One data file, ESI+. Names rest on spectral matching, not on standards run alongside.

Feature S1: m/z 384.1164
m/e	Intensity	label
120.079	5
136.062	11	C5H6N5+ protonated adenine
162.077	28
163.084	3
188.056	19	C7H10NO5+
192.053	18	C7H6N5O2+
206.068	14	C8H8N5O2+
216.056	3
234.065	12	C11H10N2O4+•
252.074	100	C9H10N5O4+
253.079	8
Result: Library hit: S-N6-succinyladenosine; C14H17N5O8; [M+H]+; O=C(O)CC(Nc1ncnc2c1ncn2C1OC(CO)C(O)C1O)C(=O)O. Stereochemistry is not determined. Compound class: Nucleosides, nucleotides, and analogues / Purine nucleosides. tR 38 s.

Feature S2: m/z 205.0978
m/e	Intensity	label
91.056	7
115.055	18	C9H7+
117.060	17
118.066	100	C8H8N+
119.069	6
130.066	19	C9H8N+ indolylmethyl (quinolinium)
131.070	3
132.081	30	C9H10N+
142.065	32	C10H8N+
143.074	47	C10H9N+•
144.082	45	C10H10N+
145.085	3
146.061	94	C9H8NO+
147.066	6
159.092	19	C10H11N2+ tryptophan immonium
170.060	21	C11H8NO+
188.071	15	C11H10NO2+
Result: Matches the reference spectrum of Tryptophan. Formula C11H12N2O2, ion [M+H]+, structure NC(Cc1c[nH]c2ccccc12)C(=O)O. tR 55 s.

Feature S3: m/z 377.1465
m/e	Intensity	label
120.082	5
129.101	6
130.066	5
172.088	24	C10H10N3+
198.067	8	C11H8N3O+
200.083	5	C11H10N3O+
216.078	8
243.088	100
244.091	10
359.133	8
377.146	48	C17H21N4O6+ (precursor)
Result: Level 2: Riboflavin | C17H20N4O6 | [M+H]+ | c1c(C)c(C)cc2c1nc1c(=O)[nH]c(=O)nc-1n2CC(O)C(O)C(O)CO A positional isomer or stereoisomer could give the same spectrum. tR 198 s.

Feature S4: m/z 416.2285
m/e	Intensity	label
81.072	5
84.085	5
115.041	10
123.118	28
145.051	34	C6H9O4+
159.065	8	C7H11O4+
169.047	6
202.109	100	C9H16NO4+
203.110	8
216.123	32	C10H18NO4+
217.126	6
228.124	5	C11H18NO4+
416.225	20	C20H34NO8+ (precursor)
Result: Ion C20H34NO8+, likely [M+H]+ of C20H33NO8; structure open. Estimated probability 0.94. tR 207 s.
Possible structures for C20H33NO8 [M+H]+ (probability): COC(=O)CCC(=O)OC1CC(C)(C)N(CCOC(=O)CCC(=O)O)C(C)(C)C1 (in silico): 21%; other: 79%

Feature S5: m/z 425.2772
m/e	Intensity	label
116.071	21	C5H10NO2+
169.134	100	C9H17N2O+
170.137	8
197.130	77	C10H17N2O2+
198.132	5
229.155	6	C11H21N2O3+
247.136	5
310.210	6
Result: Ion C21H37N4O5+, likely [M+H]+ of C21H36N4O5; structure open. Likely class: Polypeptides. Estimated probability 0.96. tR 214 s.

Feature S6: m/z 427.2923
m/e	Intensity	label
72.084	7
86.099	19
116.071	27	C5H10NO2+
169.133	4
185.166	100	C10H21N2O+
186.168	10
213.160	74	C11H21N2O2+
214.166	5
215.140	12	C10H19N2O3+
312.234	3
Result: Ion C21H39N4O5+, likely [M+H]+ of C21H38N4O5; structure open. Estimated probability 0.94. tR 220 s.
Possible structures for C21H38N4O5 [M+H]+ (probability): CC(C)CC(N)C(=O)NC(C(=O)NC(C(=O)N1CCCC1C(=O)O)C(C)C)C(C)C (in silico): 5%; CCC(C)C(N)C(=O)NC(C(=O)NC(C(=O)N1CCCC1C(=O)O)C(C)C)C(C)C (in silico): 5%; other: 90%

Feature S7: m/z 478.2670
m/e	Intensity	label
72.084	4
120.083	4
127.086	11	C6H11N2O+
141.102	18	C7H13N2O+
169.099	16
173.094	3
186.124	100	C8H16N3O2+
187.128	8
214.121	23
215.136	4
254.151	4
265.158	4
313.193	3
Result: Ion C23H36N5O6+, likely [M+H]+ of C23H35N5O6; structure open. Likely class: Polypeptides. Estimated probability 0.96. tR 226 s.
Possible structures for C23H35N5O6 [M+H]+ (probability): CC(C)C(NC(=O)C(N)CC(N)=O)C(=O)NC(C(=O)NC(Cc1ccccc1)C(=O)O)C(C)C (in silico): 17%; other: 83%

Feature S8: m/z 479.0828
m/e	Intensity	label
287.055	63	C15H11O6+
288.055	13
303.052	100	C15H11O7+
304.055	24
325.000	12
343.013	14
361.024	18
377.023	4
379.036	7
Result: Ion C21H19O13+, likely [M+H]+ of C21H18O13; structure open. Likely class: Flavonoids. Estimated probability 0.90. tR 231 s.

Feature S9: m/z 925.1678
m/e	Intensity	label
287.055	100	C15H11O6+
288.059	15
303.050	4
463.087	77	C21H19O12+
464.091	19
922.010	5
Result: Composition C42H37O24+; not identified further. Likely class: Flavonoids. Estimated probability 0.98. tR 231 s.

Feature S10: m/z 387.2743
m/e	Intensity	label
178.121	32	C9H17NNaO+
205.132	100	C10H18N2NaO+
206.134	12
246.163	4
Result: Composition C20H36N4NaO2+; not identified further. Estimated probability 0.98. tR 247 s.

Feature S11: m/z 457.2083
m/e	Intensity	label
107.086	12	C8H11+
120.083	5
133.102	100	C10H13+
134.101	8
135.081	12	C9H11O+
137.097	72	C9H13O+
138.103	8
149.134	30	C11H17+
163.147	6
173.135	10
191.145	32	C13H19O+
192.147	7
Result: Composition C22H33O10+; not identified further. Likely class: Fatty Acyls. Estimated probability 0.98. tR 260 s.

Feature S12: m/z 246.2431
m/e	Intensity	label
70.066	5
88.076	7
106.088	12
228.234	19	C14H30NO+
246.244	100	C14H32NO2+ (precursor)
Result: Composition C14H32NO2+; not identified further. Estimated probability 1.00. tR 303 s.

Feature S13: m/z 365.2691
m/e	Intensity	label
137.060	2	C8H9O2+
151.079	3
165.095	3
194.131	2	C12H18O2+•
263.204	2
347.259	18	C22H35O3+
348.262	4
365.269	100	C22H37O4+ (precursor)
Result: Ion C22H37O4+, likely [M+H]+ of C22H36O4; structure open. Estimated probability 0.94. tR 432 s.

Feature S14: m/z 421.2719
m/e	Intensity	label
98.986	26
137.001	5	C3H6O4P+
155.011	100	C3H8O5P+
183.043	60	C5H12O5P+
Result: Composition C21H42O6P+; not identified further. This ion alone may not settle the call. Estimated probability 0.97. tR 470 s.

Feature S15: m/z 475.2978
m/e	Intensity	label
251.048	100	C12H12O4P+
252.051	12
307.111	93	C16H20O4P+
308.115	17
363.173	84	C20H28O4P+
364.174	18
365.181	4
419.238	10
Result: Ion C28H44O4P+, likely [M+H]+ of C28H43O4P; structure open. Likely class: Organic phosphoric acids and derivatives. Estimated probability 0.90. tR 496 s.
Possible structures for C28H43O4P [M+H]+ (probability): bis(2,4-ditert-butylphenyl) hydrogen phosphate, CC(C)(C)c1ccc(OP(=O)(O)Oc2ccc(C(C)(C)C)cc2C(C)(C)C)c(C(C)(C)C)c1: 30%; bis(2,6-ditert-butylphenyl) hydrogen phosphate, CC(C)(C)c1cccc(C(C)(C)C)c1OP(=O)(O)Oc1c(C(C)(C)C)cccc1C(C)(C)C: 7%; CC(C)(C)CC(C)(C)c1ccc(OP(=O)(O)Oc2ccc(C(C)(C)CC(C)(C)C)cc2)cc1: 4%; bis(3,5-ditert-butylphenyl) hydrogen phosphate, CC(C)(C)c1cc(OP(=O)(O)Oc2cc(C(C)(C)C)cc(C(C)(C)C)c2)cc(C(C)(C)C)c1: 3%; other: 56%

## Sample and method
Study organism: Homo sapiens
Instrument: maXis II
Food description: red romaine lettuce from mix
Material: red romaine lettuce
Study: Foodomics - Workshop Dataset
